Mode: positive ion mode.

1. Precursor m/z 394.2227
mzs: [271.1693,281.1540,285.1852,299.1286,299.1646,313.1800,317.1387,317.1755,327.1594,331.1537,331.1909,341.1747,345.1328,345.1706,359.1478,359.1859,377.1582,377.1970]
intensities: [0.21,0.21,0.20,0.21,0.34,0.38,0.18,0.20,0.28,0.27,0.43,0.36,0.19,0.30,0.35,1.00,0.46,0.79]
ion: ["C18H23O2+ (C3H9NO4 lost)","C19H21O2+ (C2H11NO4 lost)","C19H25O2+ (C2H7NO4 lost)","C18H19O4+ (C3H13NO2 lost)","C19H23O3+ (C2H9NO3 lost)","C20H25O3+ (CH7NO3 lost)","C18H21O5+ (C3H11NO lost)","C19H25O4+ (C2H7NO2 lost)","C20H23O4+ (CH9NO2 lost)","C19H23O5+ (C2H9NO lost)","C20H27O4+ (CH5NO2 lost)","C21H25O4+ (2 H2O + NH3 lost)",null,"C20H25O5+ (CH7NO lost)",null,"C21H27O5+ (H2O + NH3 lost)",null,"C21H29O6+ (NH3 lost)"]
Annotation: C21H32NO6+; most likely C21H28O6 as [M+NH4]+. No structure assigned. Estimated probability 0.98. RT 465 s.

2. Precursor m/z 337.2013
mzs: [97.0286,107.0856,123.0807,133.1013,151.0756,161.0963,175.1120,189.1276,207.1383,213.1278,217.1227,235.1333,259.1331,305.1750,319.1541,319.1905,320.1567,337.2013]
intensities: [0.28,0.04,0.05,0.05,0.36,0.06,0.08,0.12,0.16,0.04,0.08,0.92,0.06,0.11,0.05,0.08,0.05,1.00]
ion: ["C5H5O2+","C8H11+","C8H11O+","C10H13+","C9H11O2+ (C10H18O3 lost)","C11H13O+ (C8H16O4 lost)","C12H15O+ (C7H14O4 lost)","C13H17O+ (C6H12O4 lost)","C13H19O2+ (C6H10O3 lost)",null,"C14H17O2+ (C5H12O3 lost)","C14H19O3+ (C5H10O2 lost)","C16H19O3+ (C3H10O2 lost)","C18H25O4+ (CH4O lost)",null,"C19H27O4+ (H2O lost)",null,"precursor"]
Annotation: The ion is C19H29O5+. Estimated probability 1.00. RT 466 s.

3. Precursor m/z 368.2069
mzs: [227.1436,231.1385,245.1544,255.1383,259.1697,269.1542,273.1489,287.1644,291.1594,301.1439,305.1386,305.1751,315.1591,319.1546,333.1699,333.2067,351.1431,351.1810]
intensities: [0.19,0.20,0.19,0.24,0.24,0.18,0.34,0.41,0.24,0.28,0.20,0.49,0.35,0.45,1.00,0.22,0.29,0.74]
ion: ["C16H19O+ (C3H11NO5 lost)","C15H19O2+ (C4H11NO4 lost)","C16H21O2+ (C3H9NO4 lost)","C17H19O2+ (C2H11NO4 lost)","C17H23O2+ (C2H7NO4 lost)","C18H21O2+ (CH9NO4 lost)","C17H21O3+ (C2H9NO3 lost)","C18H23O3+ (CH7NO3 lost)","C17H23O4+ (C2H7NO2 lost)","C18H21O4+ (CH9NO2 lost)","C17H21O5+ (C2H9NO lost)","C18H25O4+ (CH5NO2 lost)","C19H23O4+ (2 H2O + NH3 lost)","C18H23O5+ (CH7NO lost)","C19H25O5+ (H2O + NH3 lost)",null,null,"C19H27O6+ (NH3 lost)"]
Annotation: C19H30NO6+; most likely C19H26O6 as [M+NH4]+. No structure assigned. Estimated probability 0.99. RT 466 s.

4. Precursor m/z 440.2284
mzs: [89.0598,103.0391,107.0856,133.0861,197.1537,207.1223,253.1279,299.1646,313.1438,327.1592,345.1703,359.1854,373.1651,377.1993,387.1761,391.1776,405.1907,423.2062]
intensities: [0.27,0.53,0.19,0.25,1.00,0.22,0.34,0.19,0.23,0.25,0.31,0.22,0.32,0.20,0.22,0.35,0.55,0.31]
ion: ["C4H9O2+","C4H7O3+","C8H11+","C6H13O3+","C12H21O2+","C9H19O5+","C10H21O7+ (C12H13NO lost)","C19H23O3+ (C3H11NO5 lost)","C19H21O4+ (C3H13NO4 lost)","C20H23O4+ (C2H11NO4 lost)","C20H25O5+ (C2H9NO3 lost)","C21H27O5+ (CH7NO3 lost)","C21H25O6+ (CH9NO2 lost)",null,null,null,"C22H29O7+ (H2O + NH3 lost)",null]
Annotation: C22H34NO8+; most likely C22H30O8 as [M+NH4]+. No structure assigned. Estimated probability 0.97. RT 467 s.

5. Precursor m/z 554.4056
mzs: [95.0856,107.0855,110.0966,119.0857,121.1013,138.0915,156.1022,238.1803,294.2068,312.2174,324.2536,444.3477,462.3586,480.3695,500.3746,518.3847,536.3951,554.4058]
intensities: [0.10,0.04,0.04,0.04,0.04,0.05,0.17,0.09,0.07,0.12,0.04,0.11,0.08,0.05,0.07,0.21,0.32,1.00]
ion: ["C7H11+","C8H11+","C7H12N+","C9H11+","C9H13+","C8H12NO+","C8H14NO2+","C14H24NO2+","C17H28NO3+","C17H30NO4+","C19H34NO3+","C28H46NO3+ (C3H10O4 lost)","C28H48NO4+ (C3H8O3 lost)","C28H50NO5+ (C3H6O2 lost)","C31H50NO4+ (3 H2O lost)","C31H52NO5+ (2 H2O lost)","C31H54NO6+ (H2O lost)","precursor"]
Annotation: C31H56NO7+; most likely C31H55NO7 as [M+H]+. No structure assigned. Estimated probability 0.89. RT 470 s.

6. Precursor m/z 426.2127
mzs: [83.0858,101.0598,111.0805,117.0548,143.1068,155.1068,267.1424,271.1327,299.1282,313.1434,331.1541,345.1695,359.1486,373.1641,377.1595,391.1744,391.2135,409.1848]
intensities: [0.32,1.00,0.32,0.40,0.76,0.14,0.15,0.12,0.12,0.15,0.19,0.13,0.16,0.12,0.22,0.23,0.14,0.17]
ion: ["C6H11+","C5H9O2+","C7H11O+","C5H9O3+","C8H15O2+","C9H15O2+",null,null,"C18H19O4+ (C3H13NO4 lost)","C19H21O4+ (C2H11NO4 lost)","C19H23O5+ (C2H9NO3 lost)","C20H25O5+ (CH7NO3 lost)","C20H23O6+ (CH9NO2 lost)","C21H25O6+ (2 H2O + NH3 lost)","C20H25O7+ (CH7NO lost)","C21H27O7+ (H2O + NH3 lost)",null,null]
Annotation: C21H32NO8+; most likely C21H28O8 as [M+NH4]+. No structure assigned. Estimated probability 0.93. RT 470 s.

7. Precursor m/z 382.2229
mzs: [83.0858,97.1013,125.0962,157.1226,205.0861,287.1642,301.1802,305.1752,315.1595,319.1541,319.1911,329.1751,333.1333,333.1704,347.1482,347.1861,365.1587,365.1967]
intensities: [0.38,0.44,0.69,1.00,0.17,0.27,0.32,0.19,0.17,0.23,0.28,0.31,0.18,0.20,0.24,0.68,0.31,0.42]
ion: ["C6H11+","C7H13+","C8H13O+","C9H17O2+","C12H13O3+ (C8H19NO3 lost)","C18H23O3+ (C2H9NO3 lost)","C19H25O3+ (CH7NO3 lost)","C18H25O4+ (C2H7NO2 lost)","C19H23O4+ (CH9NO2 lost)","C18H23O5+ (C2H9NO lost)","C19H27O4+ (CH5NO2 lost)","C20H25O4+ (2 H2O + NH3 lost)",null,"C19H25O5+ (CH7NO lost)",null,"C20H27O5+ (H2O + NH3 lost)",null,"C20H29O6+ (NH3 lost)"]
Annotation: C20H32NO6+; most likely C20H28O6 as [M+NH4]+. No structure assigned. Estimated probability 0.98. RT 471 s.

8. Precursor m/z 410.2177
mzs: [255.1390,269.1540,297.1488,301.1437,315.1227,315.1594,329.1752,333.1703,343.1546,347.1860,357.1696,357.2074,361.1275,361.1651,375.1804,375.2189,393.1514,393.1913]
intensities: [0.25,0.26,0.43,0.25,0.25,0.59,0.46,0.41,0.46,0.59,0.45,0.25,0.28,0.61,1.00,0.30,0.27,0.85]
ion: [null,"C18H21O2+ (C3H11NO5 lost)","C19H21O3+ (C2H11NO4 lost)","C18H21O4+ (C3H11NO3 lost)","C18H19O5+ (C3H13NO2 lost)","C19H23O4+ (C2H9NO3 lost)","C20H25O4+ (CH7NO3 lost)","C19H25O5+ (C2H7NO2 lost)","C20H23O5+ (CH9NO2 lost)","C20H27O5+ (CH5NO2 lost)","C21H25O5+ (2 H2O + NH3 lost)",null,null,"C20H25O6+ (CH7NO lost)","C21H27O6+ (H2O + NH3 lost)",null,null,"C21H29O7+ (NH3 lost)"]
Annotation: C21H32NO7+; most likely C21H28O7 as [M+NH4]+. No structure assigned. Estimated probability 0.96. RT 471 s.

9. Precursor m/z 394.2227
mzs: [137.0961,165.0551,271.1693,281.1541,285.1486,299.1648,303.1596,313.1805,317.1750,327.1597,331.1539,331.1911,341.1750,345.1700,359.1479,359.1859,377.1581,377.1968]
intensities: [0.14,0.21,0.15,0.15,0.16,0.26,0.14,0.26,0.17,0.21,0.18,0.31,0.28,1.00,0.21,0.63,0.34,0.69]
ion: ["C9H13O+","C9H9O3+","C18H23O2+ (C3H9NO4 lost)","C19H21O2+ (C2H11NO4 lost)","C18H21O3+ (C3H11NO3 lost)","C19H23O3+ (C2H9NO3 lost)","C18H23O4+ (C3H9NO2 lost)","C20H25O3+ (CH7NO3 lost)","C19H25O4+ (C2H7NO2 lost)","C20H23O4+ (CH9NO2 lost)","C19H23O5+ (C2H9NO lost)","C20H27O4+ (CH5NO2 lost)","C21H25O4+ (2 H2O + NH3 lost)","C20H25O5+ (CH7NO lost)",null,"C21H27O5+ (H2O + NH3 lost)",null,"C21H29O6+ (NH3 lost)"]
Annotation: C21H32NO6+; most likely C21H28O6 as [M+NH4]+. No structure assigned. Estimated probability 0.97. RT 472 s.

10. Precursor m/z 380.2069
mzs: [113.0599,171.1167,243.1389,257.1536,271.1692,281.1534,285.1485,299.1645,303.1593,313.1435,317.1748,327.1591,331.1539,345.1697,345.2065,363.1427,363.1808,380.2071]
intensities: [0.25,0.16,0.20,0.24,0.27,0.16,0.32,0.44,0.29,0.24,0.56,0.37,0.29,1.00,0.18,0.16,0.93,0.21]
ion: ["C6H9O2+","C13H15+","C16H19O2+ (C4H11NO4 lost)","C17H21O2+ (C3H9NO4 lost)","C18H23O2+ (C2H7NO4 lost)","C19H21O2+ (CH9NO4 lost)","C18H21O3+ (C2H9NO3 lost)","C19H23O3+ (CH7NO3 lost)","C18H23O4+ (C2H7NO2 lost)","C19H21O4+ (CH9NO2 lost)","C19H25O4+ (CH5NO2 lost)","C20H23O4+ (2 H2O + NH3 lost)","C19H23O5+ (CH7NO lost)","C20H25O5+ (H2O + NH3 lost)",null,null,"C20H27O6+ (NH3 lost)","precursor"]
Annotation: C20H30NO6+; most likely C20H26O6 as [M+NH4]+. No structure assigned. Estimated probability 0.96. RT 472 s.

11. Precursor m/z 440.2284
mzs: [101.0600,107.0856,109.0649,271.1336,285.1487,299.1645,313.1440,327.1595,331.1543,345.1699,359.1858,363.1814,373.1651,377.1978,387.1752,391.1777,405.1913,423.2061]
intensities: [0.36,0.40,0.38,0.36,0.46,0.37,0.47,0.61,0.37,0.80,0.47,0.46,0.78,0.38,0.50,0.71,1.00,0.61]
ion: ["C5H9O2+","C8H11+","C7H9O+",null,null,"C19H23O3+ (C3H11NO5 lost)","C19H21O4+ (C3H13NO4 lost)","C20H23O4+ (C2H11NO4 lost)","C19H23O5+ (C3H11NO3 lost)","C20H25O5+ (C2H9NO3 lost)","C21H27O5+ (CH7NO3 lost)","C20H27O6+ (C2H7NO2 lost)","C21H25O6+ (CH9NO2 lost)",null,null,null,"C22H29O7+ (H2O + NH3 lost)",null]
Annotation: The ion is C22H34NO8+. Estimated probability 1.00. RT 473 s.

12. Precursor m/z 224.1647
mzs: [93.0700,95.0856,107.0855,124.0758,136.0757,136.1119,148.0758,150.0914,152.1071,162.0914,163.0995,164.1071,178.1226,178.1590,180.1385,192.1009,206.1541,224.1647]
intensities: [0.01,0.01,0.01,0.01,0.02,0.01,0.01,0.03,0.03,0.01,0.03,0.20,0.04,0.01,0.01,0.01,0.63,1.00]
ion: [null,null,null,null,null,null,null,"C9H12NO+ (C4H10O lost)","C9H14NO+ (C4H8O lost)",null,null,"C10H14NO+ (C3H8O lost)","C11H16NO+ (C2H6O lost)",null,null,null,"C13H20NO+ (H2O lost)","precursor"]
Annotation: C13H22NO2+; most likely C13H21NO2 as [M+H]+. No structure assigned. Estimated probability 0.86. RT 473 s.

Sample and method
Source given for the study: Ocean Environmental Samples
Mass spectrometer: Q Exactive
Method: Q Exactive
Data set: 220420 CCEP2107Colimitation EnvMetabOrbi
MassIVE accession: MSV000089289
